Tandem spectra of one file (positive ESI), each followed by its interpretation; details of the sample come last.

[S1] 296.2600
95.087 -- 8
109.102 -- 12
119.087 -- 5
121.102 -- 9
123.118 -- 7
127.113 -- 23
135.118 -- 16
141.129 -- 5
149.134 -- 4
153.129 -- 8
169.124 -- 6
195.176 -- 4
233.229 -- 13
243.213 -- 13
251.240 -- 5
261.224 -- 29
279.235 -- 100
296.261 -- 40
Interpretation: The ion is C18H34NO2+. It comes off at 51 s.
Fragment ions: 95.087 C7H11+ | 109.102 C8H13+ (loss of C10H21NO2) | 119.087 C9H11+ (loss of C9H23NO2) | 121.102 C9H13+ (loss of C9H21NO2) | 123.118 C9H15+ (loss of C9H19NO2) | 127.113 C8H15O+ (loss of C10H19NO) | 135.118 C10H15+ (loss of C8H19NO2) | 141.129 C9H17O+ (loss of C9H17NO) | 149.134 C11H17+ (loss of C7H17NO2) | 153.129 C10H17O+ (loss of C8H17NO) | 169.124 C10H17O2+ (loss of C8H17N) | 195.176 C13H23O+ (loss of C5H11NO) | 233.229 C17H29+ (loss of CH5NO2) | 243.213 C18H27+ (loss of 2 H2O + NH3) | 251.240 C17H31O+ (loss of CH3NO) | 261.224 C18H29O+ (loss of H2O + NH3) | 279.235 C18H31O2+ (loss of NH3) | 296.261 precursor

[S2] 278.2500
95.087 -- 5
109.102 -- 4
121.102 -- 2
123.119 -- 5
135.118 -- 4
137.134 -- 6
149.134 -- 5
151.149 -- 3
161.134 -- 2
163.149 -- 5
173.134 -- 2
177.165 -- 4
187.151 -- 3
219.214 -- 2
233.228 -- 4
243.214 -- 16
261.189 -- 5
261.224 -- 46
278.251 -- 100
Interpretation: The ion is C18H32NO+. It comes off at 58 s.
Fragment ions: 95.087 C7H11+ (loss of C11H21NO) | 109.102 C8H13+ (loss of C10H19NO) | 121.102 C9H13+ (loss of C9H19NO) | 123.119 C9H15+ (loss of C9H17NO) | 135.118 C10H15+ (loss of C8H17NO) | 137.134 C10H17+ (loss of C8H15NO) | 149.134 C11H17+ (loss of C7H15NO) | 151.149 C11H19+ (loss of C7H13NO) | 161.134 C12H17+ (loss of C6H15NO) | 163.149 C12H19+ (loss of C6H13NO) | 177.165 C13H21+ (loss of C5H11NO) | 219.214 C16H27+ (loss of C2H5NO) | 233.228 C17H29+ (loss of CH3NO) | 243.214 C18H27+ (loss of H2O + NH3) | 261.224 C18H29O+ (loss of NH3) | 278.251 precursor

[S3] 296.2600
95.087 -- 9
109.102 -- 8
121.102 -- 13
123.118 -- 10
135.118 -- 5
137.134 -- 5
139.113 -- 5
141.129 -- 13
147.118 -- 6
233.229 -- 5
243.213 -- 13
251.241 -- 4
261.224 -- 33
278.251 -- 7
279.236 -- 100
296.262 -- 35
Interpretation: The ion is C18H34NO2+. It comes off at 122 s.
Fragment ions: 95.087 C7H11+ | 109.102 C8H13+ (loss of C10H21NO2) | 121.102 C9H13+ (loss of C9H21NO2) | 123.118 C9H15+ (loss of C9H19NO2) | 135.118 C10H15+ (loss of C8H19NO2) | 137.134 C10H17+ (loss of C8H17NO2) | 139.113 C9H15O+ (loss of C9H19NO) | 141.129 C9H17O+ (loss of C9H17NO) | 147.118 C11H15+ (loss of C7H19NO2) | 233.229 C17H29+ (loss of CH5NO2) | 243.213 C18H27+ (loss of 2 H2O + NH3) | 251.241 C17H31O+ (loss of CH3NO) | 261.224 C18H29O+ (loss of H2O + NH3) | 278.251 C18H32NO+ (loss of H2O) | 279.236 C18H31O2+ (loss of NH3) | 296.262 precursor

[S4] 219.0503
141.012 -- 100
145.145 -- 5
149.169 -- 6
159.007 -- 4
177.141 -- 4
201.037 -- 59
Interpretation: No confident match or formula. It comes off at 161 s.

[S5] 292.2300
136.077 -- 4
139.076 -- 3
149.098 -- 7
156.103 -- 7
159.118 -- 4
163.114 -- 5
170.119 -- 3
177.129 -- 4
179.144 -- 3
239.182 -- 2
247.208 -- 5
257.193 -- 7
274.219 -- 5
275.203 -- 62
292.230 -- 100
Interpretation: The ion is C18H30NO2+. It comes off at 174 s.
Fragment ions: 136.077 C8H10NO+ (loss of C10H20O) | 139.076 C8H11O2+ (loss of C10H19N) | 149.098 C10H13O+ (loss of C8H17NO) | 156.103 C8H14NO2+ (loss of C10H16) | 159.118 C12H15+ (loss of C6H15NO2) | 163.114 C11H15O+ (loss of C7H15NO) | 170.119 C9H16NO2+ (loss of C9H14) | 177.129 C12H17O+ (loss of C6H13NO) | 179.144 C12H19O+ (loss of C6H11NO) | 239.182 C18H23+ (loss of 2 H2O + NH3) | 247.208 C17H27O+ (loss of CH3NO) | 257.193 C18H25O+ (loss of H2O + NH3) | 274.219 C18H28NO+ (loss of H2O) | 275.203 C18H27O2+ (loss of NH3) | 292.230 precursor

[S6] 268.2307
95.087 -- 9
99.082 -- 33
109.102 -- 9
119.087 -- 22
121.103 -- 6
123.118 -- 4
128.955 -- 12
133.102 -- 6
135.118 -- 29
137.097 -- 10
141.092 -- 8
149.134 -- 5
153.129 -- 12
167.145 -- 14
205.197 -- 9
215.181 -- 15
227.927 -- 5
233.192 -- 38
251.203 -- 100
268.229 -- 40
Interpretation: The ion is C16H30NO2+. It comes off at 203 s.
Fragment ions: 95.087 C7H11+ (loss of C9H19NO2) | 99.082 C6H11O+ (loss of C10H19NO) | 109.102 C8H13+ (loss of C8H17NO2) | 119.087 C9H11+ (loss of C7H19NO2) | 121.103 C9H13+ (loss of C7H17NO2) | 123.118 C9H15+ (loss of C7H15NO2) | 133.102 C10H13+ (loss of C6H17NO2) | 135.118 C10H15+ (loss of C6H15NO2) | 137.097 C9H13O+ (loss of C7H17NO) | 141.092 C8H13O2+ (loss of C8H17N) | 149.134 C11H17+ (loss of C5H13NO2) | 153.129 C10H17O+ (loss of C6H13NO) | 167.145 C11H19O+ (loss of C5H11NO) | 205.197 C15H25+ (loss of CH5NO2) | 215.181 C16H23+ (loss of 2 H2O + NH3) | 233.192 C16H25O+ (loss of H2O + NH3) | 251.203 C16H27O2+ (loss of NH3) | 268.229 precursor

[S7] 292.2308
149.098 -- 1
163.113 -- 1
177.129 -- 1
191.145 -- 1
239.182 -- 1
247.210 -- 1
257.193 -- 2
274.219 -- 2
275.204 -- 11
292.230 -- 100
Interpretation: The ion is C18H30NO2+. It comes off at 235 s.
Fragment ions: 149.098 C10H13O+ (loss of C8H17NO) | 163.113 C11H15O+ (loss of C7H15NO) | 177.129 C12H17O+ (loss of C6H13NO) | 191.145 C13H19O+ (loss of C5H11NO) | 239.182 C18H23+ (loss of 2 H2O + NH3) | 247.210 C17H27O+ (loss of CH3NO) | 257.193 C18H25O+ (loss of H2O + NH3) | 274.219 C18H28NO+ (loss of H2O) | 275.204 C18H27O2+ (loss of NH3) | 292.230 precursor

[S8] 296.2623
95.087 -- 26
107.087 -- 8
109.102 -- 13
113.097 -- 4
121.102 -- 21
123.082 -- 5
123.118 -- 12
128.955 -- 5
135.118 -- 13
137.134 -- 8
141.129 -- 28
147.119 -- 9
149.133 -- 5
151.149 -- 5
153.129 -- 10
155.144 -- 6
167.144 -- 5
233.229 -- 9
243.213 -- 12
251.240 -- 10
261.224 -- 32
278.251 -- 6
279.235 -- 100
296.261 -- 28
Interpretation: The ion is C18H34NO2+. It comes off at 246 s.
Fragment ions: 95.087 C7H11+ | 107.087 C8H11+ (loss of C10H23NO2) | 109.102 C8H13+ (loss of C10H21NO2) | 113.097 C7H13O+ (loss of C11H21NO) | 121.102 C9H13+ (loss of C9H21NO2) | 123.082 C8H11O+ (loss of C10H23NO) | 123.118 C9H15+ (loss of C9H19NO2) | 135.118 C10H15+ (loss of C8H19NO2) | 137.134 C10H17+ (loss of C8H17NO2) | 141.129 C9H17O+ (loss of C9H17NO) | 147.119 C11H15+ (loss of C7H19NO2) | 149.133 C11H17+ (loss of C7H17NO2) | 151.149 C11H19+ (loss of C7H15NO2) | 153.129 C10H17O+ (loss of C8H17NO) | 155.144 C10H19O+ (loss of C8H15NO) | 167.144 C11H19O+ (loss of C7H15NO) | 233.229 C17H29+ (loss of CH5NO2) | 243.213 C18H27+ (loss of 2 H2O + NH3) | 251.240 C17H31O+ (loss of CH3NO) | 261.224 C18H29O+ (loss of H2O + NH3) | 278.251 C18H32NO+ (loss of H2O) | 279.235 C18H31O2+ (loss of NH3) | 296.261 precursor

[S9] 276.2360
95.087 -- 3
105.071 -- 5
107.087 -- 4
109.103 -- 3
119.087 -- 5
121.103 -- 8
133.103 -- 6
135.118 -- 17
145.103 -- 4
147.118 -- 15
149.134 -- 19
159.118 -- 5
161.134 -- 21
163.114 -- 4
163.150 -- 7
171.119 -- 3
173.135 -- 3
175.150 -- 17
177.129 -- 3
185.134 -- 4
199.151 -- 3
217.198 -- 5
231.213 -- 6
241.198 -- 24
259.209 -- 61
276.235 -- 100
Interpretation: The ion is C18H30NO+. It comes off at 254 s.
Fragment ions: 95.087 C7H11+ (loss of C11H19NO) | 105.071 C8H9+ (loss of C10H21NO) | 107.087 C8H11+ (loss of C10H19NO) | 109.103 C8H13+ (loss of C10H17NO) | 119.087 C9H11+ (loss of C9H19NO) | 121.103 C9H13+ (loss of C9H17NO) | 133.103 C10H13+ (loss of C8H17NO) | 135.118 C10H15+ (loss of C8H15NO) | 145.103 C11H13+ (loss of C7H17NO) | 147.118 C11H15+ (loss of C7H15NO) | 149.134 C11H17+ (loss of C7H13NO) | 159.118 C12H15+ (loss of C6H15NO) | 161.134 C12H17+ (loss of C6H13NO) | 163.114 C11H15O+ (loss of C7H15N) | 163.150 C12H19+ (loss of C6H11NO) | 173.135 C13H17+ (loss of C5H13NO) | 175.150 C13H19+ (loss of C5H11NO) | 177.129 C12H17O+ (loss of C6H13N) | 199.151 C15H19+ (loss of C3H11NO) | 217.198 C16H25+ (loss of C2H5NO) | 231.213 C17H27+ (loss of CH3NO) | 241.198 C18H25+ (loss of H2O + NH3) | 259.209 C18H27O+ (loss of NH3) | 276.235 precursor

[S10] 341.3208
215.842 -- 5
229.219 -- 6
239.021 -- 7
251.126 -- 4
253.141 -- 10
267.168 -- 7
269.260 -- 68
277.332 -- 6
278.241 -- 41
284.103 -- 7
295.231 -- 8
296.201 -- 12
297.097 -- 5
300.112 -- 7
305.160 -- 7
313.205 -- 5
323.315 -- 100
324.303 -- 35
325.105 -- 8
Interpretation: Not annotated. It comes off at 277 s.

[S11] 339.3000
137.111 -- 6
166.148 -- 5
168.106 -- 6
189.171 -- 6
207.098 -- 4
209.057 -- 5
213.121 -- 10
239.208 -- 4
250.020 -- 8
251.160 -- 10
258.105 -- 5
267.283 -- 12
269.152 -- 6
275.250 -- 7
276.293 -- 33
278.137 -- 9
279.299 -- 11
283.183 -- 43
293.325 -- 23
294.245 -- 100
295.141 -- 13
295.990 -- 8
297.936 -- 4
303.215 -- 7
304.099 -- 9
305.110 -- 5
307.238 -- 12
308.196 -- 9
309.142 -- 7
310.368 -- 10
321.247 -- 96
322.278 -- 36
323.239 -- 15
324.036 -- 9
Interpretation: No confident match or formula. It comes off at 303 s.

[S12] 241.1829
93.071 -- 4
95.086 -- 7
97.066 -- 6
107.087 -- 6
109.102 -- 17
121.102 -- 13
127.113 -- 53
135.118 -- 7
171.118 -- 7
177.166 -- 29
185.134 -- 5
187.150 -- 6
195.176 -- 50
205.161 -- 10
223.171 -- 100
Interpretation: C14H25O3+; most likely C14H24O3 as [M+H]+. No structure assigned. It comes off at 367 s.
Fragment ions: 93.071 C7H9+ (loss of C7H16O3) | 95.086 C7H11+ (loss of C7H14O3) | 97.066 C6H9O+ (loss of C8H16O2) | 107.087 C8H11+ (loss of C6H14O3) | 109.102 C8H13+ (loss of C6H12O3) | 121.102 C9H13+ (loss of C5H12O3) | 127.113 C8H15O+ (loss of C6H10O2) | 135.118 C10H15+ (loss of C4H10O3) | 171.118 C13H15+ (loss of CH10O3) | 177.166 C13H21+ (loss of CH2O2 + H2O) | 187.150 C14H19+ (loss of 3 H2O) | 195.176 C13H23O+ (loss of CH2O2) | 205.161 C14H21O+ (loss of 2 H2O) | 223.171 C14H23O2+ (loss of H2O)

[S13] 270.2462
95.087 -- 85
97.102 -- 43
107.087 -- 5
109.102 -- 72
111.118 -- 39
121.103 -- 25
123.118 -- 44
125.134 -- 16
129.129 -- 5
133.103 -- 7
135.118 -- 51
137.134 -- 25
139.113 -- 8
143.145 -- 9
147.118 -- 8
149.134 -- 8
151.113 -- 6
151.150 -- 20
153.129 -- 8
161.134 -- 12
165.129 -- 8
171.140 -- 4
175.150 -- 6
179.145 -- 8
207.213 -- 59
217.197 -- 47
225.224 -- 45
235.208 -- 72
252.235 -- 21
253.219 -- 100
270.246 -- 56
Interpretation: The ion is C16H32NO2+. It comes off at 371 s.
Fragment ions: 95.087 C7H11+ (loss of C9H21NO2) | 97.102 C7H13+ (loss of C9H19NO2) | 107.087 C8H11+ (loss of C8H21NO2) | 109.102 C8H13+ (loss of C8H19NO2) | 111.118 C8H15+ (loss of C8H17NO2) | 121.103 C9H13+ (loss of C7H19NO2) | 123.118 C9H15+ (loss of C7H17NO2) | 125.134 C9H17+ (loss of C7H15NO2) | 129.129 C8H17O+ (loss of C8H15NO) | 133.103 C10H13+ (loss of C6H19NO2) | 135.118 C10H15+ (loss of C6H17NO2) | 137.134 C10H17+ (loss of C6H15NO2) | 139.113 C9H15O+ (loss of C7H17NO) | 143.145 C9H19O+ (loss of C7H13NO) | 147.118 C11H15+ (loss of C5H17NO2) | 151.150 C11H19+ (loss of C5H13NO2) | 153.129 C10H17O+ (loss of C6H15NO) | 171.140 C10H19O2+ (loss of C6H13N) | 175.150 C13H19+ (loss of C3H13NO2) | 207.213 C15H27+ (loss of CH5NO2) | 217.197 C16H25+ (loss of 2 H2O + NH3) | 225.224 C15H29O+ (loss of CH3NO) | 235.208 C16H27O+ (loss of H2O + NH3) | 252.235 C16H30NO+ (loss of H2O) | 253.219 C16H29O2+ (loss of NH3) | 270.246 precursor

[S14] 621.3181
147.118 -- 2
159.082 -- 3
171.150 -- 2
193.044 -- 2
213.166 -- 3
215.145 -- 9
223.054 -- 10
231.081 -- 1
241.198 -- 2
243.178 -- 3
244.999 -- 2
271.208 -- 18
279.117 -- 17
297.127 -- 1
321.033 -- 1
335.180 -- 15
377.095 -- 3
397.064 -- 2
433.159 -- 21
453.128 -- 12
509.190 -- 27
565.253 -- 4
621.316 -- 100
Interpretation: C33H51O7P2+; most likely C33H50O7P2 as [M+H]+. No structure assigned. It comes off at 383 s.
Ranked candidates for C33H50O7P2 [M+H]+: CC(C)(C)c1ccc(OP2OCC3(CO2)COP(=O)(Oc2ccc(C(C)(C)C)cc2C(C)(C)C)OC3)c(C(C)(C)C)c1, p=30% | CC(C)(C)c1ccc(OP2(=O)OCC3(CO2)COP(=O)(c2ccc(C(C)(C)C)cc2C(C)(C)C)OC3)c(C(C)(C)C)c1 (in silico), p=4% | something else, p=66%
Fragment ions: 147.118 C11H15+ | 159.082 C11H11O+ | 213.166 C16H21+ | 215.145 C15H19O+ | 241.198 C18H25+ | 243.178 C17H23O+ | 244.999 C5H11O7P2+ | 271.208 C19H27O+ | 377.095 C15H23O7P2+ | 397.064 C17H19O7P2+ | 433.159 C19H31O7P2+ (loss of C14H20) | 453.128 C21H27O7P2+ (loss of C12H24) | 509.190 C25H35O7P2+ (loss of C8H16) | 565.253 C29H43O7P2+ (loss of C4H8) | 621.316 precursor

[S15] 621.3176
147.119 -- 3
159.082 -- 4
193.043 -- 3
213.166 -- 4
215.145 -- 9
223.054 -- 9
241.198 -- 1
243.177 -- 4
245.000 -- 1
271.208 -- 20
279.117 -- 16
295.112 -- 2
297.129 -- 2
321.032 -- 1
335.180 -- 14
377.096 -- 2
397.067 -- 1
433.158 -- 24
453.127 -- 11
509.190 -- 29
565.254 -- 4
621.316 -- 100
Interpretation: C33H51O7P2+; most likely C33H50O7P2 as [M+H]+. No structure assigned. Class: Benzene and substituted derivatives. It comes off at 444 s.
Ranked candidates for C33H50O7P2 [M+H]+: CC(C)(C)c1ccc(OP2OCC3(CO2)COP(=O)(Oc2ccc(C(C)(C)C)cc2C(C)(C)C)OC3)c(C(C)(C)C)c1, p=30% | CC(C)(C)c1ccc(OP2(=O)OCC3(CO2)COP(=O)(c2ccc(C(C)(C)C)cc2C(C)(C)C)OC3)c(C(C)(C)C)c1 (in silico), p=4% | something else, p=66%
Fragment ions: 147.119 C11H15+ | 159.082 C11H11O+ | 213.166 C16H21+ | 215.145 C15H19O+ | 241.198 C18H25+ | 243.177 C17H23O+ | 271.208 C19H27O+ | 377.096 C15H23O7P2+ | 397.067 C17H19O7P2+ | 433.158 C19H31O7P2+ (loss of C14H20) | 453.127 C21H27O7P2+ (loss of C12H24) | 509.190 C25H35O7P2+ (loss of C8H16) | 565.254 C29H43O7P2+ (loss of C4H8) | 621.316 precursor

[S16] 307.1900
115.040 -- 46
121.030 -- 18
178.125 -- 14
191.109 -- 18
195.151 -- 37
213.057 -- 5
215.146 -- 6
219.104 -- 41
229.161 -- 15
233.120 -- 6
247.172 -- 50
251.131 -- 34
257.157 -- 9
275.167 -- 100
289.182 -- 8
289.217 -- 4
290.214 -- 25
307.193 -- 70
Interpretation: The ion is C18H27O4+. It comes off at 445 s.
Fragment ions: 115.040 C5H7O3+ (loss of C13H20O) | 121.030 C7H5O2+ (loss of C11H22O2) | 191.109 C12H15O2+ (loss of C6H12O2) | 215.146 C15H19O+ (loss of C3H8O3) | 219.104 C13H15O3+ (loss of C5H12O) | 229.161 C16H21O+ (loss of C2H6O3) | 233.120 C14H17O3+ (loss of C4H10O) | 247.172 C16H23O2+ (loss of C2H4O2) | 251.131 C14H19O4+ (loss of C4H8) | 257.157 C17H21O2+ (loss of CH6O2) | 275.167 C17H23O3+ (loss of CH4O) | 289.182 C18H25O3+ (loss of H2O) | 307.193 precursor

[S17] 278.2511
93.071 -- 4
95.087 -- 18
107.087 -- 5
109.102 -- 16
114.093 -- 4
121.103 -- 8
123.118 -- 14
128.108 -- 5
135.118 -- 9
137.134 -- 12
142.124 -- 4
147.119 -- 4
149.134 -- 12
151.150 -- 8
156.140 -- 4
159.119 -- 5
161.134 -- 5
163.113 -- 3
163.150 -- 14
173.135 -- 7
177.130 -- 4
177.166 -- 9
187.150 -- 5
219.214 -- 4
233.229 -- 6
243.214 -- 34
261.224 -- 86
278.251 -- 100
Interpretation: The ion is C18H32NO+. It comes off at 459 s.
Fragment ions: 93.071 C7H9+ (loss of C11H23NO) | 95.087 C7H11+ (loss of C11H21NO) | 107.087 C8H11+ (loss of C10H21NO) | 109.102 C8H13+ (loss of C10H19NO) | 114.093 C6H12NO+ (loss of C12H20) | 121.103 C9H13+ (loss of C9H19NO) | 123.118 C9H15+ (loss of C9H17NO) | 128.108 C7H14NO+ (loss of C11H18) | 135.118 C10H15+ (loss of C8H17NO) | 137.134 C10H17+ (loss of C8H15NO) | 142.124 C8H16NO+ (loss of C10H16) | 147.119 C11H15+ (loss of C7H17NO) | 149.134 C11H17+ (loss of C7H15NO) | 151.150 C11H19+ (loss of C7H13NO) | 156.140 C9H18NO+ (loss of C9H14) | 161.134 C12H17+ (loss of C6H15NO) | 163.113 C11H15O+ (loss of C7H17N) | 163.150 C12H19+ (loss of C6H13NO) | 177.130 C12H17O+ (loss of C6H15N) | 177.166 C13H21+ (loss of C5H11NO) | 219.214 C16H27+ (loss of C2H5NO) | 233.229 C17H29+ (loss of CH3NO) | 243.214 C18H27+ (loss of H2O + NH3) | 261.224 C18H29O+ (loss of NH3) | 278.251 precursor

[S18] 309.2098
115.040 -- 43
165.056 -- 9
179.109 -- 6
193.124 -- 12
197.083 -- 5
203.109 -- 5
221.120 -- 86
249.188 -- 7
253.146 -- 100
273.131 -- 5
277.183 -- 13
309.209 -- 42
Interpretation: C18H29O4+; most likely C18H28O4 as [M+H]+. No structure assigned. It comes off at 473 s.
Fragment ions: 115.040 C5H7O3+ (loss of C13H22O) | 165.056 C9H9O3+ (loss of C9H20O) | 179.109 C11H15O2+ (loss of C7H14O2) | 193.124 C12H17O2+ (loss of C6H12O2) | 197.083 C10H13O4+ (loss of C8H16) | 221.120 C13H17O3+ (loss of C5H12O) | 249.188 C16H25O2+ (loss of C2H4O2) | 253.146 C14H21O4+ (loss of C4H8) | 277.183 C17H25O3+ (loss of CH4O) | 309.209 precursor

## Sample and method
Source: Mus musculus
Instrument: LTQ Orbitrap Velos
Preparation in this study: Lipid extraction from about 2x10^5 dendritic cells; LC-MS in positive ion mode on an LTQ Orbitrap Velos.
Study design: Lipidomics of mouse dendritic cells infected with wild-type West Nile virus (NY strain), compared with mock-inoculated and untreated cells. Cells were sampled over a time course from 0 to 24 hours with two biological replicates per condition.
This injection: treatment: West Nile virus wild type (WNV-NY); time: 12 h; method: lipidomics, positive mode, LTQ Orbitrap Velos; material: dendritic cells
Dataset: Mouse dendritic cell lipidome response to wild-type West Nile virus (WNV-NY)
